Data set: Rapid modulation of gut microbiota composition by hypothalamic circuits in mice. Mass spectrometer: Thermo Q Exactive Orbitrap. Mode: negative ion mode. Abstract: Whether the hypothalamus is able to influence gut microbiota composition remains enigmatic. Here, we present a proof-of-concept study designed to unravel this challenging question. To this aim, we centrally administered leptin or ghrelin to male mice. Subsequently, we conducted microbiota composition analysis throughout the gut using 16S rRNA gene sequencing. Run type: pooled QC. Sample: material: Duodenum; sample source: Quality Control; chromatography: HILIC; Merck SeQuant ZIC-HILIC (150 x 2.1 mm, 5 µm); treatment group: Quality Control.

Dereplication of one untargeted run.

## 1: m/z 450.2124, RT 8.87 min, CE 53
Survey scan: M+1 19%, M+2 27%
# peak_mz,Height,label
73.041,9,C2H5N2O-
74.025,62,C2H4NO2-
84.046,10,C4H6NO-
91.990,6,C2H3ClNO-
95.026,5,C3H8ClO-
101.073,47,C4H9N2O-
115.089,14,
129.105,20,
139.089,11,C7H11N2O-
145.063,8,C5H9N2O3-
160.015,5,
169.100,8,
179.219,6,
186.126,31,C8H16N3O2-
200.141,52,C9H18N3O2-
267.183,5,C13H23N4O2- (loss of C5H10ClNO4)
414.237,100,C18H32N5O6- (loss of HCl)
Interpretation: C18H33ClN5O6-; most likely C18H33N5O6 as [M+Cl]-. No structure assigned. Likely class: Polypeptides. (p = 0.95).
Structure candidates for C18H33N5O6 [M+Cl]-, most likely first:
  CCC(C)C(N)C(=O)NCC(=O)NC(C(=O)NC(C)C(=O)NCC(=O)O)C(C)C 0.10
  CC(C)CC(N)C(=O)NCC(=O)NC(C(=O)NC(C)C(=O)NCC(=O)O)C(C)C (in silico) 0.08
  something else 0.82

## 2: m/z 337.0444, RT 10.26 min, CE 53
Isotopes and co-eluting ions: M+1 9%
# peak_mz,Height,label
78.959,100,O3P-
91.992,5,
110.987,10,
111.022,8,C2H8O3P-
252.122,5,
337.045,7,precursor
Interpretation: C10H14N2O9P-; most likely C10H15N2O9P as [M-H]-. No structure assigned. Likely class: Pyrimidine nucleotides. (p = 0.98).
Structure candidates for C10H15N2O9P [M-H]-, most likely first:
  COP(=O)(O)OCC1OC(n2ccc(=O)[nH]c2=O)C(O)C1O 0.48
  COP(=O)(O)OC1C(CO)OC(n2ccc(=O)[nH]c2=O)C1O 0.03
  something else 0.49

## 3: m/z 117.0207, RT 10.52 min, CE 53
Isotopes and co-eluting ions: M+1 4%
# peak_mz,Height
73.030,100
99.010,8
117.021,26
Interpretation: No annotation.

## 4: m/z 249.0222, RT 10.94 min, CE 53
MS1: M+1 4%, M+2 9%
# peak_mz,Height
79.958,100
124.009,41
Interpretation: The ion is C4H13N2O6S2-. Likely class: Organic sulfonic acids and derivatives. (p = 0.95)

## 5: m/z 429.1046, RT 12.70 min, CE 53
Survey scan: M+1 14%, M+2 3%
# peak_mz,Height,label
78.959,100,O3P-
140.013,10,
214.050,6,
Interpretation: The ion is C10H27N2O12P2-. (p = 0.97).
Structure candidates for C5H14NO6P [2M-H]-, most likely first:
  glycerol-3-phosphoethanolamine, NCCOP(=O)(O)OCC(O)CO 0.30
  something else 0.70

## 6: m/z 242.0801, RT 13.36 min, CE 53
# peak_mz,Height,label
78.959,100,O3P- (loss of C7H17NO3)
91.992,5,
242.080,5,precursor
Interpretation: C7H17NO6P-; most likely C7H18NO6P as [M-H]-. No structure assigned. Likely class: Organic phosphoric acids and derivatives. (p = 0.98).
Structure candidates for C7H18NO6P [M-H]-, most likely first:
  CN(C)CCOP(=O)(O)OCC(O)CO 0.30
  something else 0.70

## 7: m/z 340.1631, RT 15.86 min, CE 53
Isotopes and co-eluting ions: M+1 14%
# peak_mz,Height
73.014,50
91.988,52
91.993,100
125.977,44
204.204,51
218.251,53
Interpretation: Unknown.

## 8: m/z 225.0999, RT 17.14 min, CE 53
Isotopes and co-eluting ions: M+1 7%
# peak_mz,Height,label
74.974,29,
81.046,100,C4H5N2- (loss of C5H8N2O3)
87.057,65,C3H7N2O- (loss of C6H6N2O2)
88.056,36,
91.991,64,
110.074,80,
Interpretation: C9H13N4O3-; most likely C9H14N4O3 as [M-H]-. No structure assigned. Likely class: Carboxylic acids and derivatives. (p = 0.94).
Structure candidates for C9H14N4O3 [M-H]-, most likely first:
  Alanylhistidine, CC(N)C(=O)NC(Cc1cnc[nH]1)C(=O)O 0.43
  something else 0.57

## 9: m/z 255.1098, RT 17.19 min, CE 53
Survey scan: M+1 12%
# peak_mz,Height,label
52.069,9,
55.994,10,
61.989,15,
73.041,13,C2H5N2O- (loss of C8H10N2O3)
80.038,30,C4H4N2-•
81.046,45,C4H5N2- (loss of C6H10N2O4)
91.990,13,
93.047,20,C5H5N2- (loss of C5H10N2O4)
103.985,12,
110.074,100,
154.063,17,C6H8N3O2- (loss of C4H7NO2)
Interpretation: The ion is C10H15N4O4-. Likely class: Carboxylic acids and derivatives. (p = 1.00)
